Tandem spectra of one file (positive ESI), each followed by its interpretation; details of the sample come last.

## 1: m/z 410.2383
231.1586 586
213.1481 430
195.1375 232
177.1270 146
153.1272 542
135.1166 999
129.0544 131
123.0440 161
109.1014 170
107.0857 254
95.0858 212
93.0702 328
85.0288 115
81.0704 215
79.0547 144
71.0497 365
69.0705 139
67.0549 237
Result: Composition C18H36NO9+; not identified further. Confidence 1.00. Collision energy 27.5.
Fragment ions: 67.0549 C5H7+; 69.0705 C5H9+; 71.0497 C4H7O+; 79.0547 C6H7+; 81.0704 C6H9+; 85.0288 C4H5O2+; 93.0702 C7H9+; 95.0858 C7H11+; 107.0857 C8H11+; 109.1014 C8H13+; 123.0440 C7H7O2+; 129.0544 C6H9O3+; 135.1166 C10H15+; 153.1272 C10H17O+; 177.1270 C12H17O+; 195.1375 C12H19O2+; 213.1481 C12H21O3+; 231.1586 C12H23O4+

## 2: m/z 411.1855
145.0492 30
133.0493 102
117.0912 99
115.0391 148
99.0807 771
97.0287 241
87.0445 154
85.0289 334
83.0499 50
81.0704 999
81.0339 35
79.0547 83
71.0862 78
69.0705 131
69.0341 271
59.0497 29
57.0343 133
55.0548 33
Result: Composition C17H31O11+; not identified further. Likely class: Fatty Acyls. Confidence 0.98. Collision energy 27.5.
Fragment ions: 57.0343 C3H5O+; 69.0341 C4H5O+; 69.0705 C5H9+; 71.0862 C5H11+; 79.0547 C6H7+; 81.0704 C6H9+; 83.0499 C5H7O+; 85.0289 C4H5O2+; 87.0445 C4H7O2+; 97.0287 C5H5O2+; 99.0807 C6H11O+; 115.0391 C5H7O3+; 117.0912 C6H13O2+; 133.0493 C5H9O4+

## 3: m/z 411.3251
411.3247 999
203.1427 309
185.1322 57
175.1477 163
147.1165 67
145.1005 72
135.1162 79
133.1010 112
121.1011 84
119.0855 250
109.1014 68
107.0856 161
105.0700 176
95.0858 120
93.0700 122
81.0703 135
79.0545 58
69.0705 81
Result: Composition C28H43O2+; not identified further. Confidence 1.00. Collision energy 27.5.
Fragment ions: 69.0705 C5H9+; 79.0545 C6H7+; 81.0703 C6H9+; 93.0700 C7H9+; 95.0858 C7H11+; 105.0700 C8H9+; 107.0856 C8H11+; 109.1014 C8H13+; 119.0855 C9H11+; 121.1011 C9H13+; 133.1010 C10H13+; 135.1162 C10H15+; 145.1005 C11H13+; 147.1165 C11H15+; 175.1477 C13H19+; 185.1322 C14H17+; 203.1427 C14H19O+; 411.3247 precursor

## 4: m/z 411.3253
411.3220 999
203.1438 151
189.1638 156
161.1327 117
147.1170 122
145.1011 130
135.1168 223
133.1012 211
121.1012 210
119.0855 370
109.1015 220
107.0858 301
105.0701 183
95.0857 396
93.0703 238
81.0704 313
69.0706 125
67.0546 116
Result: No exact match. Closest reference: Katonic acid methyl ester, COC(=O)C1(C)CCC2(C)CCC3(C)C(=CCC4C5(C)CCC(O)C(C)(C)C5CCC43C)C2C1 ([M+H-H2O]+ 453.3727), shifted by -42.0470 (-C3H6). That gives C28H43O2+. Treat the relationship as a lead only. Collision energy 27.5.
Fragment ions: 67.0546 C5H7+; 69.0706 C5H9+; 81.0704 C6H9+; 93.0703 C7H9+; 95.0857 C7H11+; 105.0701 C8H9+; 107.0858 C8H11+; 109.1015 C8H13+; 119.0855 C9H11+; 121.1012 C9H13+; 133.1012 C10H13+; 135.1168 C10H15+; 145.1011 C11H13+; 147.1170 C11H15+; 161.1327 C12H17+; 189.1638 C14H21+; 411.3220 precursor

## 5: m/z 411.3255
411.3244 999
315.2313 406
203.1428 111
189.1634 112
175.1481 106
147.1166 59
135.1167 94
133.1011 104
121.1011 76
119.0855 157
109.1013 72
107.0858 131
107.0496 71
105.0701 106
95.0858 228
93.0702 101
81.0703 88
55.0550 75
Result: Composition C28H43O2+; not identified further. Confidence 1.00. Collision energy 27.5.
Structure candidates for C28H44O3 [M+H-H2O]+, most likely first: Ergosterol peroxide, CC(C)C(C)C=CC(C)C1CCC2C1(C)CCC1C23C=CC2(CC(O)CCC12C)OO3 (22%); not listed (78%)
Fragment ions: 55.0550 C4H7+; 81.0703 C6H9+; 93.0702 C7H9+; 95.0858 C7H11+; 105.0701 C8H9+; 107.0496 C7H7O+; 107.0858 C8H11+; 109.1013 C8H13+; 119.0855 C9H11+; 121.1011 C9H13+; 133.1011 C10H13+; 135.1167 C10H15+; 147.1166 C11H15+; 175.1481 C13H19+; 189.1634 C14H21+; 203.1428 C14H19O+; 315.2313 C21H31O2+ loss of C7H12; 411.3244 precursor

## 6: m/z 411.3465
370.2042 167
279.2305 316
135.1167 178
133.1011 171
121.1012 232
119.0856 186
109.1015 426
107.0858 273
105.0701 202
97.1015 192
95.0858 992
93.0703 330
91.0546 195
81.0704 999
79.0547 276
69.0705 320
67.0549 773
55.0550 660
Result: Composition C25H47O4+; not identified further. Confidence 0.99. Collision energy 27.5.
Fragment ions: 55.0550 C4H7+; 67.0549 C5H7+; 69.0705 C5H9+; 79.0547 C6H7+; 81.0704 C6H9+; 91.0546 C7H7+; 93.0703 C7H9+; 95.0858 C7H11+; 97.1015 C7H13+; 105.0701 C8H9+; 107.0858 C8H11+; 109.1015 C8H13+; 119.0856 C9H11+; 121.1012 C9H13+; 133.1011 C10H13+; 135.1167 C10H15+

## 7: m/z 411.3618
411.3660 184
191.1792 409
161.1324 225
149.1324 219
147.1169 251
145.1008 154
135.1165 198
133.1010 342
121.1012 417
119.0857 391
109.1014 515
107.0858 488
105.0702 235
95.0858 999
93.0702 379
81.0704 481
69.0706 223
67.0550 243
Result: Composition C29H47O+; not identified further. Confidence 1.00. Collision energy 27.5.
Fragment ions: 67.0550 C5H7+; 69.0706 C5H9+; 81.0704 C6H9+; 93.0702 C7H9+; 95.0858 C7H11+; 105.0702 C8H9+; 107.0858 C8H11+; 109.1014 C8H13+; 119.0857 C9H11+; 121.1012 C9H13+; 133.1010 C10H13+; 135.1165 C10H15+; 145.1008 C11H13+; 147.1169 C11H15+; 149.1324 C11H17+; 161.1324 C12H17+; 191.1792 C14H23+; 411.3660 precursor

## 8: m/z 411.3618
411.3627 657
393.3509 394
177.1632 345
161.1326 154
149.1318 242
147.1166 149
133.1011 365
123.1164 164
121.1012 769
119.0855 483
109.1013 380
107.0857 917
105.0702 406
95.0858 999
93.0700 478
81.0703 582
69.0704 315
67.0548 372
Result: Composition C29H47O+; not identified further. Confidence 1.00. Collision energy 27.5.
Fragment ions: 67.0548 C5H7+; 69.0704 C5H9+; 81.0703 C6H9+; 93.0700 C7H9+; 95.0858 C7H11+; 105.0702 C8H9+; 107.0857 C8H11+; 109.1013 C8H13+; 119.0855 C9H11+; 121.1012 C9H13+; 123.1164 C9H15+; 133.1011 C10H13+; 147.1166 C11H15+; 149.1318 C11H17+; 161.1326 C12H17+; 177.1632 C13H21+; 393.3509 C29H45+ loss of H2O; 411.3627 precursor

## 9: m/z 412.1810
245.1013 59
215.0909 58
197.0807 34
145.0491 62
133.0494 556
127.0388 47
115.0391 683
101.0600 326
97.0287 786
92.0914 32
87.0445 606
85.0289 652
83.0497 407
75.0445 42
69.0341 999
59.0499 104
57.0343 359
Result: Likely formula C16H26O11 ([M+NH4]+, ion C16H30NO11+). Confidence 0.97. Collision energy 27.5.
Structure candidates for C16H26O11 [M+NH4]+, most likely first: CC(C)=CC(=O)OC1OC(COC2OCC(O)C(O)C2O)C(O)C(O)C1O (in silico) (13%); CC=C(C)C(=O)OC1OC(COC2OCC(O)C(O)C2O)C(O)C(O)C1O (in silico) (3%); not listed (84%)
Fragment ions: 57.0343 C3H5O+; 59.0499 C3H7O+; 69.0341 C4H5O+; 75.0445 C3H7O2+; 83.0497 C5H7O+; 85.0289 C4H5O2+; 87.0445 C4H7O2+; 97.0287 C5H5O2+; 101.0600 C5H9O2+; 115.0391 C5H7O3+; 127.0388 C6H7O3+; 133.0494 C5H9O4+; 145.0491 C6H9O4+; 215.0909 C10H15O5+; 245.1013 C11H17O6+

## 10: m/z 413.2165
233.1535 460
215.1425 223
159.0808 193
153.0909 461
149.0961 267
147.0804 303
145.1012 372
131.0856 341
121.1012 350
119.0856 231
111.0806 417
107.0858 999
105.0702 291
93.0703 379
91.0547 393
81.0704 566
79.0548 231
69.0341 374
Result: Likely formula C21H32O8 ([M+H]+, ion C21H33O8+). Confidence 0.79. Collision energy 27.5.
Fragment ions: 69.0341 C4H5O+; 79.0548 C6H7+; 81.0704 C6H9+; 91.0547 C7H7+; 93.0703 C7H9+; 105.0702 C8H9+; 107.0858 C8H11+; 111.0806 C7H11O+; 119.0856 C9H11+; 121.1012 C9H13+; 131.0856 C10H11+; 145.1012 C11H13+; 147.0804 C10H11O+; 149.0961 C10H13O+; 153.0909 C9H13O2+; 159.0808 C11H11O+; 215.1425 C15H19O+; 233.1535 C15H21O2+

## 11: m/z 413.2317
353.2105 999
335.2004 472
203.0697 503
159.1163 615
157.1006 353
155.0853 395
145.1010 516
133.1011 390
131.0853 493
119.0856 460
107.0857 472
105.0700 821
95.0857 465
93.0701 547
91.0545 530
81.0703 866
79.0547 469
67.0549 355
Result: Ion formula probably C25H33O5+. Confidence 0.89. Collision energy 27.5.
Fragment ions: 67.0549 C5H7+; 79.0547 C6H7+; 81.0703 C6H9+; 91.0545 C7H7+; 93.0701 C7H9+; 95.0857 C7H11+; 105.0700 C8H9+; 107.0857 C8H11+; 119.0856 C9H11+; 131.0853 C10H11+; 133.1011 C10H13+; 145.1010 C11H13+; 155.0853 C12H11+; 157.1006 C12H13+; 159.1163 C12H15+; 203.0697 C12H11O3+; 335.2004 C23H27O2+ loss of C2H6O3; 353.2105 C23H29O3+ loss of C2H4O2

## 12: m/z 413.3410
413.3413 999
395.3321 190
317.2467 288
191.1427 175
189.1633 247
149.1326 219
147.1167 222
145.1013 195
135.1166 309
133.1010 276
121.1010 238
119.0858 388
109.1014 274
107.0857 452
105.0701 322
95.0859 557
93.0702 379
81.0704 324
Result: Level 3: related to the [M+H-H2O]+ ion of Protopanaxadiol, CC(C)=CCCC(C)(O)C1CCC2(C)C1C(O)CC1C3(C)CCC(O)C(C)(C)C3CCC12C, with -C2H6 (-30.0470 Da). That gives C28H45O2+. Treat the relationship as a lead only. Collision energy 27.5.
Fragment ions: 81.0704 C6H9+; 93.0702 C7H9+; 95.0859 C7H11+; 105.0701 C8H9+; 107.0857 C8H11+; 109.1014 C8H13+; 119.0858 C9H11+; 121.1010 C9H13+; 133.1010 C10H13+; 135.1166 C10H15+; 145.1013 C11H13+; 147.1167 C11H15+; 149.1326 C11H17+; 189.1633 C14H21+; 191.1427 C13H19O+; 395.3321 C28H43O+ loss of H2O; 413.3413 precursor

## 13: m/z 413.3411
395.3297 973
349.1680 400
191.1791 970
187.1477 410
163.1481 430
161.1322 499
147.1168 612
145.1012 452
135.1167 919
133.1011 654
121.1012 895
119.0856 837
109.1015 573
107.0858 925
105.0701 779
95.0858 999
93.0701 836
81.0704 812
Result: Composition C28H45O2+; not identified further. Confidence 1.00. Collision energy 27.5.
Structure candidates for C28H44O2 [M+H]+, most likely first: 1alpha-hydroxyvitamin D2, C=C1C(=CC=C2CCCC3(C)C2CCC3C(C)C=CC(C)C(C)C)CC(O)CC1O (10%); 3beta-hydroxyergosta-8,24(28)-dien-7-one, C=C(CCC(C)C1CCC2C3=C(CCC21C)C1(C)CCC(O)CC1CC3=O)C(C)C (5%); not listed (85%)
Fragment ions: 81.0704 C6H9+; 93.0701 C7H9+; 95.0858 C7H11+; 105.0701 C8H9+; 107.0858 C8H11+; 109.1015 C8H13+; 119.0856 C9H11+; 121.1012 C9H13+; 133.1011 C10H13+; 135.1167 C10H15+; 145.1012 C11H13+; 147.1168 C11H15+; 161.1322 C12H17+; 163.1481 C12H19+; 187.1477 C14H19+; 191.1791 C14H23+

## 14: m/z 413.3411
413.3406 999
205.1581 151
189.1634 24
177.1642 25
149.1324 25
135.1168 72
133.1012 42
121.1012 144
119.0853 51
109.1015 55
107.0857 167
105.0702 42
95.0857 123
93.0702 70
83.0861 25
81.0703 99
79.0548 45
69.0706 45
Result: Composition C28H45O2+; not identified further. Confidence 1.00. Collision energy 27.5.
Fragment ions: 69.0706 C5H9+; 79.0548 C6H7+; 81.0703 C6H9+; 83.0861 C6H11+; 93.0702 C7H9+; 95.0857 C7H11+; 105.0702 C8H9+; 107.0857 C8H11+; 109.1015 C8H13+; 119.0853 C9H11+; 121.1012 C9H13+; 133.1012 C10H13+; 135.1168 C10H15+; 149.1324 C11H17+; 177.1642 C13H21+; 189.1634 C14H21+; 205.1581 C14H21O+; 413.3406 precursor

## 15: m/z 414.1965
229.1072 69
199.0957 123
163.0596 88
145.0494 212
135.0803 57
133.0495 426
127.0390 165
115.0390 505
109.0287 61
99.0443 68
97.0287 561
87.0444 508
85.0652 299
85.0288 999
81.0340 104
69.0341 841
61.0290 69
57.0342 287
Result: Likely formula C16H28O11 ([M+NH4]+, ion C16H32NO11+). Confidence 0.99. Collision energy 27.5.
Fragment ions: 57.0342 C3H5O+; 61.0290 C2H5O2+; 69.0341 C4H5O+; 81.0340 C5H5O+; 85.0288 C4H5O2+; 85.0652 C5H9O+; 87.0444 C4H7O2+; 97.0287 C5H5O2+; 99.0443 C5H7O2+; 109.0287 C6H5O2+; 115.0390 C5H7O3+; 127.0390 C6H7O3+; 133.0495 C5H9O4+; 135.0803 C9H11O+; 145.0494 C6H9O4+; 163.0596 C6H11O5+; 199.0957 C10H15O4+

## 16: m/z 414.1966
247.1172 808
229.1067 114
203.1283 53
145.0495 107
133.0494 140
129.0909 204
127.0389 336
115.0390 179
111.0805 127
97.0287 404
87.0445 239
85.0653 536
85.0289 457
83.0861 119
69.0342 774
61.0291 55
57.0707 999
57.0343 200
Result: Likely formula C16H28O11 ([M+NH4]+, ion C16H32NO11+). Confidence 0.98. Collision energy 27.5.
Fragment ions: 57.0343 C3H5O+; 57.0707 C4H9+; 61.0291 C2H5O2+; 69.0342 C4H5O+; 83.0861 C6H11+; 85.0289 C4H5O2+; 85.0653 C5H9O+; 87.0445 C4H7O2+; 97.0287 C5H5O2+; 111.0805 C7H11O+; 115.0390 C5H7O3+; 127.0389 C6H7O3+; 129.0909 C7H13O2+; 133.0494 C5H9O4+; 145.0495 C6H9O4+; 203.1283 C10H19O4+; 247.1172 C11H19O6+

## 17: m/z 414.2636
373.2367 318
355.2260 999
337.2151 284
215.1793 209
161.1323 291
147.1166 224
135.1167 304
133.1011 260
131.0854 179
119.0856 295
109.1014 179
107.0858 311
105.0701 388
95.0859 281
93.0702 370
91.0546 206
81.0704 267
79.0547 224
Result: Ion formula probably C25H36NO4+. Confidence 0.77. Collision energy 27.5.
Fragment ions: 79.0547 C6H7+; 81.0704 C6H9+; 91.0546 C7H7+; 93.0702 C7H9+; 95.0859 C7H11+; 105.0701 C8H9+; 107.0858 C8H11+; 109.1014 C8H13+; 119.0856 C9H11+; 131.0854 C10H11+; 133.1011 C10H13+; 135.1167 C10H15+; 147.1166 C11H15+; 161.1323 C12H17+; 215.1793 C16H23+; 355.2260 C23H31O3+ loss of C2H5NO; 373.2367 C23H33O4+ loss of C2H3N

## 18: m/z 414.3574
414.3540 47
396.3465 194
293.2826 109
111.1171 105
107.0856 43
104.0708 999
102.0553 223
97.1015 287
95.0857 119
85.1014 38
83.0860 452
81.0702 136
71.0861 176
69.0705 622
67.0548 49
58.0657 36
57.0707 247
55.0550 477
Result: Composition C24H48NO4+; not identified further. Confidence 1.00. Collision energy 27.5.
Fragment ions: 55.0550 C4H7+; 57.0707 C4H9+; 67.0548 C5H7+; 69.0705 C5H9+; 71.0861 C5H11+; 81.0702 C6H9+; 83.0860 C6H11+; 95.0857 C7H11+; 97.1015 C7H13+; 102.0553 C4H8NO2+; 104.0708 C4H10NO2+; 107.0856 C8H11+; 111.1171 C8H15+; 396.3465 C24H46NO3+ loss of H2O; 414.3540 precursor

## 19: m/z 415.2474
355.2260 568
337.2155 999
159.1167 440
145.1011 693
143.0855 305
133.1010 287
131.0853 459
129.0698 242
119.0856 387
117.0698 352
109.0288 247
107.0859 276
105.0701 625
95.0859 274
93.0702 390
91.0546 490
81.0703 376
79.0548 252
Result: Composition C25H35O5+; not identified further. Likely class: Steroids and steroid derivatives. Confidence 1.00. Collision energy 27.5.
Fragment ions: 79.0548 C6H7+; 81.0703 C6H9+; 91.0546 C7H7+; 93.0702 C7H9+; 95.0859 C7H11+; 105.0701 C8H9+; 107.0859 C8H11+; 109.0288 C6H5O2+; 117.0698 C9H9+; 119.0856 C9H11+; 129.0698 C10H9+; 131.0853 C10H11+; 133.1010 C10H13+; 143.0855 C11H11+; 145.1011 C11H13+; 159.1167 C12H15+; 337.2155 C23H29O2+ loss of C2H6O3; 355.2260 C23H31O3+ loss of C2H4O2

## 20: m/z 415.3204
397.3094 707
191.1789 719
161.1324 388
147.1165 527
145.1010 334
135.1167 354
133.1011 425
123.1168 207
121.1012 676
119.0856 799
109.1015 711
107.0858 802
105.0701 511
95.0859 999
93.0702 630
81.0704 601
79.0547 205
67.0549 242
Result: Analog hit: Obeticholic acid | CCC1C(O)C2C3CCC(C(C)CCC(=O)O)C3(C)CCC2C2(C)CCC(O)CC12 | [M+H-2H2O]+ | delta +30.0106 | +CH2O. That gives C27H43O3+. The formula is firmer than the structure. Collision energy 27.5.
Fragment ions: 67.0549 C5H7+; 79.0547 C6H7+; 81.0704 C6H9+; 93.0702 C7H9+; 95.0859 C7H11+; 105.0701 C8H9+; 107.0858 C8H11+; 109.1015 C8H13+; 119.0856 C9H11+; 121.1012 C9H13+; 123.1168 C9H15+; 133.1011 C10H13+; 135.1167 C10H15+; 145.1010 C11H13+; 147.1165 C11H15+; 161.1324 C12H17+; 191.1789 C14H23+

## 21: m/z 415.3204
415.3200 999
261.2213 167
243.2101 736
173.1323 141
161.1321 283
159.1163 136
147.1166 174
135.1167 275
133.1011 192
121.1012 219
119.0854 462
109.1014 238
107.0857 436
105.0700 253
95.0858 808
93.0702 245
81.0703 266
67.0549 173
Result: Composition C27H43O3+; not identified further. Confidence 1.00. Collision energy 27.5.
Fragment ions: 67.0549 C5H7+; 81.0703 C6H9+; 93.0702 C7H9+; 95.0858 C7H11+; 105.0700 C8H9+; 107.0857 C8H11+; 109.1014 C8H13+; 119.0854 C9H11+; 121.1012 C9H13+; 133.1011 C10H13+; 135.1167 C10H15+; 147.1166 C11H15+; 159.1163 C12H15+; 161.1321 C12H17+; 173.1323 C13H17+; 243.2101 C18H27+; 261.2213 C18H29O+; 415.3200 precursor

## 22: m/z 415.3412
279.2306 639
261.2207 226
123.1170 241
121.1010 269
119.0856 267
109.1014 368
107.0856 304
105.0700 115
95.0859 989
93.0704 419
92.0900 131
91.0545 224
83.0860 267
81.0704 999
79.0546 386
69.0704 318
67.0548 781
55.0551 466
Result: Likely formula C24H46O5 ([M+H]+, ion C24H47O5+). Confidence 0.92. Collision energy 27.5.
Fragment ions: 55.0551 C4H7+; 67.0548 C5H7+; 69.0704 C5H9+; 79.0546 C6H7+; 81.0704 C6H9+; 83.0860 C6H11+; 91.0545 C7H7+; 93.0704 C7H9+; 95.0859 C7H11+; 105.0700 C8H9+; 107.0856 C8H11+; 109.1014 C8H13+; 119.0856 C9H11+; 121.1010 C9H13+; 123.1170 C9H15+

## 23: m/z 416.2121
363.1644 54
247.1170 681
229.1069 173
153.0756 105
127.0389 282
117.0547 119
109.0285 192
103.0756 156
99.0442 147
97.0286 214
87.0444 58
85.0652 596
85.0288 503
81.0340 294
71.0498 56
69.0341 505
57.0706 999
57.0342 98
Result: Likely formula C16H30O11 ([M+NH4]+, ion C16H34NO11+). Confidence 1.00. Collision energy 27.5.
Fragment ions: 57.0342 C3H5O+; 57.0706 C4H9+; 69.0341 C4H5O+; 71.0498 C4H7O+; 81.0340 C5H5O+; 85.0288 C4H5O2+; 85.0652 C5H9O+; 87.0444 C4H7O2+; 97.0286 C5H5O2+; 99.0442 C5H7O2+; 103.0756 C5H11O2+; 109.0285 C6H5O2+; 117.0547 C5H9O3+; 127.0389 C6H7O3+; 153.0756 C5H13O5+; 363.1644 C16H27O9+ loss of 2 H2O + NH3

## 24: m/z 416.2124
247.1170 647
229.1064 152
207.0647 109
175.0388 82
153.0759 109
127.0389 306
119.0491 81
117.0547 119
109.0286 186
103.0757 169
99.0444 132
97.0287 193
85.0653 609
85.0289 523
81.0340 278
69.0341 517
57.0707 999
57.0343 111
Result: Likely formula C16H30O11 ([M+NH4]+, ion C16H34NO11+). Confidence 1.00. Collision energy 27.5.
Fragment ions: 57.0343 C3H5O+; 57.0707 C4H9+; 69.0341 C4H5O+; 81.0340 C5H5O+; 85.0289 C4H5O2+; 85.0653 C5H9O+; 97.0287 C5H5O2+; 99.0444 C5H7O2+; 103.0757 C5H11O2+; 109.0286 C6H5O2+; 117.0547 C5H9O3+; 119.0491 C8H7O+; 127.0389 C6H7O3+; 153.0759 C5H13O5+; 175.0388 C10H7O3+; 207.0647 C11H11O4+

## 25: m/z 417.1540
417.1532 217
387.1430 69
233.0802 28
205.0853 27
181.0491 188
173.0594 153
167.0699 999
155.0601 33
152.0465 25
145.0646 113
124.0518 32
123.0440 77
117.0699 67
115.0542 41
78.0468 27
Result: Composition C22H25O8+; not identified further. Confidence 0.99. Collision energy 27.5.
Structure candidates for C22H26O9 [M+H-H2O]+, most likely first: Ciwujiatone, COc1cc(C(=O)C2COC(c3cc(OC)c(O)c(OC)c3)C2CO)cc(OC)c1O (34%); not listed (66%)
Fragment ions: 115.0542 C9H7+; 117.0699 C9H9+; 123.0440 C7H7O2+; 145.0646 C10H9O+; 167.0699 C9H11O3+; 173.0594 C11H9O2+; 181.0491 C9H9O4+; 387.1430 C21H23O7+ loss of CH2O; 417.1532 precursor

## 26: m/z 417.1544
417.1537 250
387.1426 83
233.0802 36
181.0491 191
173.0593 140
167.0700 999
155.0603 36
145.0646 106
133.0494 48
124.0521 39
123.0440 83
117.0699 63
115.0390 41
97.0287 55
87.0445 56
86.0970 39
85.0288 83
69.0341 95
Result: Composition C22H25O8+; not identified further. Confidence 0.99. Collision energy 27.5.
Structure candidates for C22H26O9 [M+H-H2O]+, most likely first: Ciwujiatone, COc1cc(C(=O)C2COC(c3cc(OC)c(O)c(OC)c3)C2CO)cc(OC)c1O (34%); not listed (66%)
Fragment ions: 69.0341 C4H5O+; 85.0288 C4H5O2+; 87.0445 C4H7O2+; 97.0287 C5H5O2+; 115.0390 C5H7O3+; 117.0699 C9H9+; 123.0440 C7H7O2+; 133.0494 C5H9O4+; 145.0646 C10H9O+; 167.0700 C9H11O3+; 173.0593 C11H9O2+; 181.0491 C9H9O4+; 417.1537 precursor

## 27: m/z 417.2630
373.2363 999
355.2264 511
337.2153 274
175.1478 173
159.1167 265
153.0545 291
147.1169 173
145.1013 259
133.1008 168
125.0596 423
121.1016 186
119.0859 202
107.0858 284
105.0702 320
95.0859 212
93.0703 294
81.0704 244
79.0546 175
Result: Composition C25H37O5+; not identified further. Confidence 1.00. Collision energy 27.5.
Fragment ions: 79.0546 C6H7+; 81.0704 C6H9+; 93.0703 C7H9+; 95.0859 C7H11+; 105.0702 C8H9+; 107.0858 C8H11+; 119.0859 C9H11+; 121.1016 C9H13+; 125.0596 C7H9O2+; 133.1008 C10H13+; 145.1013 C11H13+; 147.1169 C11H15+; 153.0545 C8H9O3+; 159.1167 C12H15+; 175.1478 C13H19+; 355.2264 C23H31O3+ loss of C2H6O2; 373.2363 C23H33O4+ loss of C2H4O

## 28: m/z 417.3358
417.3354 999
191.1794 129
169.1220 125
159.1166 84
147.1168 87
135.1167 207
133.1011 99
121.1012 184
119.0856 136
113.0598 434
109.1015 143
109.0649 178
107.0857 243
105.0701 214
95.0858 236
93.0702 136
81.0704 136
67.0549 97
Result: Level 3: related to the [M+H-H2O]+ ion of Panaxatriol, CC1(C)CCCC(C)(C2CCC3(C)C2C(O)CC2C4(C)CCC(O)C(C)(C)C4C(O)CC23C)O1, with -C3H6 (-42.0470 Da). Ion formula C27H45O3+. Treat the relationship as a lead only. Collision energy 27.5.
Fragment ions: 67.0549 C5H7+; 81.0704 C6H9+; 93.0702 C7H9+; 95.0858 C7H11+; 105.0701 C8H9+; 107.0857 C8H11+; 109.0649 C7H9O+; 109.1015 C8H13+; 119.0856 C9H11+; 121.1012 C9H13+; 133.1011 C10H13+; 135.1167 C10H15+; 147.1168 C11H15+; 159.1166 C12H15+; 417.3354 precursor

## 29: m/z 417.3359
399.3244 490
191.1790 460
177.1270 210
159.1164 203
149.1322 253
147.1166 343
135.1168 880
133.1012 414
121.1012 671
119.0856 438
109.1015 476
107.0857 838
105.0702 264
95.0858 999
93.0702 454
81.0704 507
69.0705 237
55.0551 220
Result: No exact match. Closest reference: ChenoDeoxyCholic acid, CC(CCC(=O)O)C1CCC2C3C(O)CC4CC(O)CCC4(C)C3CCC12C ([M+H-H2O]+ 375.2894), shifted by +42.0470 (+C3H6). That gives C27H45O3+. The formula is firmer than the structure. Collision energy 27.5.
Fragment ions: 55.0551 C4H7+; 69.0705 C5H9+; 81.0704 C6H9+; 93.0702 C7H9+; 95.0858 C7H11+; 105.0702 C8H9+; 107.0857 C8H11+; 109.1015 C8H13+; 119.0856 C9H11+; 121.1012 C9H13+; 133.1012 C10H13+; 135.1168 C10H15+; 147.1166 C11H15+; 149.1322 C11H17+; 159.1164 C12H15+; 177.1270 C12H17O+; 191.1790 C14H23+

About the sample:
Species named by the depositors: Crataegus pinnatifida
Acquired on: Q Exactive
Title: Reference metabolome of Crataegus pinnatifida, several tissues, redundant spectra removed
